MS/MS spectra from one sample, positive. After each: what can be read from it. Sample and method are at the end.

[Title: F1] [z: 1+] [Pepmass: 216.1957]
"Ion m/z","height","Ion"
"216.1961","10.6","C12H26NO2+ precursor"
"198.1852","25.2","C12H24NO+ loss of H2O"
"182.1621","11.2",""
"181.1586","53.2","C12H21O+ loss of H2O + NH3"
"164.1517","18.8",""
"163.1481","100.0","C12H19+ loss of 2 H2O + NH3"
"135.1171","10.8","C10H15+ loss of C2H11NO2"
"125.0960","19.4",""
"121.1012","28.3","C9H13+ loss of C3H13NO2"
"111.0804","22.1","C7H11O+ loss of C5H15NO"
"109.1012","13.2","C8H13+ loss of C4H13NO2"
"107.0856","36.7","C8H11+ loss of C4H15NO2"
"97.1012","42.2","C7H13+ loss of C5H13NO2"
"97.0648","19.8","C6H9O+ loss of C6H17NO"
"95.0855","24.7","C7H11+ loss of C5H15NO2"
"93.0699","15.5","C7H9+ loss of C5H17NO2"
"83.0857","60.8","C6H11+ loss of C6H15NO2"
"81.0701","34.8","C6H9+ loss of C6H17NO2"
END
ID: Composition C12H26NO2+; not identified further. Elutes at 6.8 min.

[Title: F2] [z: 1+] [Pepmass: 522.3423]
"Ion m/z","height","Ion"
"522.3417","100.0","C29H48NO7+ precursor"
"505.3315","16.8",""
"505.2090","5.4",""
"504.3323","37.9","C29H46NO6+ loss of H2O"
"486.3249","4.2",""
"448.3443","5.9","C27H46NO4+ loss of C2H2O3"
"447.3450","5.9","C28H47O4+ loss of CHNO3"
"395.2200","3.9",""
"140.0677","5.2",""
"133.0860","5.2",""
"119.0858","4.8","C9H11+"
"110.0965","59.9","C7H12N+"
"107.0859","4.5","C8H11+"
"95.0858","4.3","C7H11+"
"95.0490","4.4","C6H7O+"
"93.0701","3.6","C7H9+"
"89.0596","8.0",""
"87.0441","6.0","C4H7O2+"
END
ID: Composition C29H48NO7+; not identified further. Elutes at 6.6 min.

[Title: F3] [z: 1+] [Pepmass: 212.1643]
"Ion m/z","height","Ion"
"212.1644","100.0","C12H22NO2+ precursor"
"184.1697","14.5","C11H22NO+ loss of CO"
"167.1626","13.1",""
"167.1431","20.4","C11H19O+ loss of CH3NO"
"166.1591","83.5","C11H20N+ loss of CH2O2"
"159.1167","11.5","C12H15+ loss of 2 H2O + NH3"
"150.1362","10.4",""
"149.1325","69.5","C11H17+ loss of CH5NO2"
"121.1010","17.0","C9H13+ loss of C3H9NO2"
"111.0804","12.3","C7H11O+ loss of C5H11NO"
"107.0855","22.3","C8H11+ loss of C4H11NO2"
"100.0757","9.1","C5H10NO+ loss of C7H12O"
"97.0649","14.2","C6H9O+ loss of C6H13NO"
"95.0855","13.2","C7H11+ loss of C5H11NO2"
"93.0699","27.9","C7H9+ loss of C5H13NO2"
"88.0758","8.8","C4H10NO+ loss of C8H12O"
"83.0856","32.3","C6H11+ loss of C6H11NO2"
"81.0700","25.2","C6H9+ loss of C6H13NO2"
END
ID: Composition C12H22NO2+; not identified further. Elutes at 6.7 min.

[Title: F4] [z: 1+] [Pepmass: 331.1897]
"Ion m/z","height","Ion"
"331.1902","68.2","C20H27O4+ precursor"
"314.1818","33.0",""
"313.1796","100.0","C20H25O3+ loss of H2O"
"295.1665","7.1",""
"285.1830","9.7",""
"271.1707","6.1","C18H23O2+ loss of C2H4O2"
"262.1465","7.7",""
"239.1419","5.9","C17H19O+ loss of C3H8O3"
"199.1485","11.2","C15H19+ loss of C5H8O4"
"161.0959","6.3","C11H13O+ loss of C9H14O3"
"157.1012","9.4","C12H13+ loss of C8H14O4"
"135.0807","6.0","C9H11O+ loss of C11H16O3"
"121.1003","6.5","C9H13+"
"121.0647","9.0","C8H9O+"
"119.0856","7.7","C9H11+"
"107.0860","7.5","C8H11+"
"105.0700","5.9","C8H9+"
"83.0495","6.0","C5H7O+"
END
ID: Composition C20H27O4+; not identified further. Elutes at 7.2 min.

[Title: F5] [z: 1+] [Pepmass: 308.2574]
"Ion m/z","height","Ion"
"308.2581","96.1","C19H34NO2+ precursor"
"273.1486","4.1",""
"245.1533","8.7",""
"241.1994","19.7",""
"240.1958","100.0","C14H26NO2+ loss of C5H8"
"238.1801","34.1","C14H24NO2+ loss of C5H10"
"184.1334","24.0","C10H18NO2+ loss of C9H16"
"173.1368","4.5",""
"172.1331","48.7","C9H18NO2+ loss of C10H16"
"170.1176","47.9","C9H16NO2+ loss of C10H18"
"152.1077","4.2","C9H14NO+ loss of C10H20O"
"116.0706","52.8","C5H10NO2+ loss of C14H24"
"107.0852","3.9",""
"104.0707","74.9","C4H10NO2+"
"102.0550","13.2","C4H8NO2+"
"98.0599","14.5","C5H8NO+"
"87.0441","17.6","C4H7O2+"
"86.0601","3.9",""
END
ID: Composition C19H34NO2+; not identified further. Elutes at 7.0 min.

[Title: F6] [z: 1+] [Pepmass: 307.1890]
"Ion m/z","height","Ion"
"307.1888","40.2","C18H27O4+ precursor"
"266.1159","7.4",""
"261.1469","12.4",""
"249.1482","6.5","C15H21O3+ loss of C3H6O"
"231.1376","16.0","C15H19O2+ loss of C3H8O2"
"208.1413","6.0",""
"207.1382","36.5","C13H19O2+ loss of C5H8O2"
"189.1270","33.3","C13H17O+ loss of C5H10O3"
"187.1118","6.3","C13H15O+ loss of C5H12O3"
"182.0218","13.1",""
"159.1162","5.8","C12H15+ loss of C6H12O4"
"157.1011","6.0","C12H13+ loss of C6H14O4"
"152.0790","12.7",""
"151.0755","100.0","C9H11O2+ loss of C9H16O2"
"145.1010","6.9","C11H13+ loss of C7H14O4"
"123.0804","16.4","C8H11O+ loss of C10H16O3"
"109.0647","12.3","C7H9O+ loss of C11H18O3"
"107.0857","12.4","C8H11+"
END
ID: Composition C18H27O4+; not identified further. Elutes at 7.1 min.

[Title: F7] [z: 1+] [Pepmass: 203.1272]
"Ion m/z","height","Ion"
"203.1302","26.6","C10H19O4+ precursor"
"181.0102","5.6",""
"180.9602","12.4",""
"161.0960","4.6",""
"153.0908","11.5","C9H13O2+ loss of CH6O2"
"148.0569","5.9",""
"145.0651","4.8",""
"139.9819","38.4",""
"139.0513","15.9",""
"135.0808","18.8","C9H11O+ loss of CH8O3"
"126.0994","10.5",""
"125.0960","100.0","C8H13O+ loss of C2H6O3"
"107.0856","37.0","C8H11+ loss of C2H8O4"
"98.1046","4.9",""
"97.1012","85.3","C7H13+ loss of C3H6O4"
"93.0700","4.9","C7H9+ loss of C3H10O4"
"83.0857","24.3","C6H11+ loss of C4H8O4"
"81.0702","5.8","C6H9+ loss of C4H10O4"
END
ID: Likely formula C10H18O4 ([M+H]+, ion C10H19O4+). Elutes at 7.1 min.
Structure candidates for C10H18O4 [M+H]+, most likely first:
  COC(=O)CCCCCCCC(=O)O 0.34
  Sebacic acid, O=C(O)CCCCCCCCC(=O)O 0.10
  none of these 0.56

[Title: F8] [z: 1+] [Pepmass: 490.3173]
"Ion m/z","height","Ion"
"490.3164","90.9","C28H44NO6+ precursor"
"473.3094","20.2",""
"472.3066","39.4","C28H42NO5+ loss of H2O"
"373.9078","4.1",""
"149.0953","4.0","C10H13O+"
"121.1016","4.2","C9H13+"
"119.0861","4.0","C9H11+"
"113.0785","3.5",""
"111.0996","3.9",""
"110.0965","100.0","C7H12N+"
"109.0651","6.0","C7H9O+"
"107.0857","4.7","C8H11+"
"95.0856","4.7","C7H11+"
"93.0699","5.1","C7H9+"
"82.1076","3.8",""
END
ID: Composition C28H44NO6+; not identified further. Elutes at 7.0 min.
Structure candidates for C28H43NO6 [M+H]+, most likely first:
  Borrelidin, CC1CC(C)CC(C)C(O)C(C#N)=CC=CCC(C2CCCC2C(=O)O)OC(=O)CC(O)C(C)C1 0.14
  none of these 0.86

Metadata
Source given for the study: environmental samples
Mass spectrometer: Q Exactive
Preparation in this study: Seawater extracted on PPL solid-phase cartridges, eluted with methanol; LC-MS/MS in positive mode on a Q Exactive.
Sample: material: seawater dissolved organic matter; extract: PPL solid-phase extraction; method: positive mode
Title: Marine DOM Hawaii K-Bay Survey
Keywords: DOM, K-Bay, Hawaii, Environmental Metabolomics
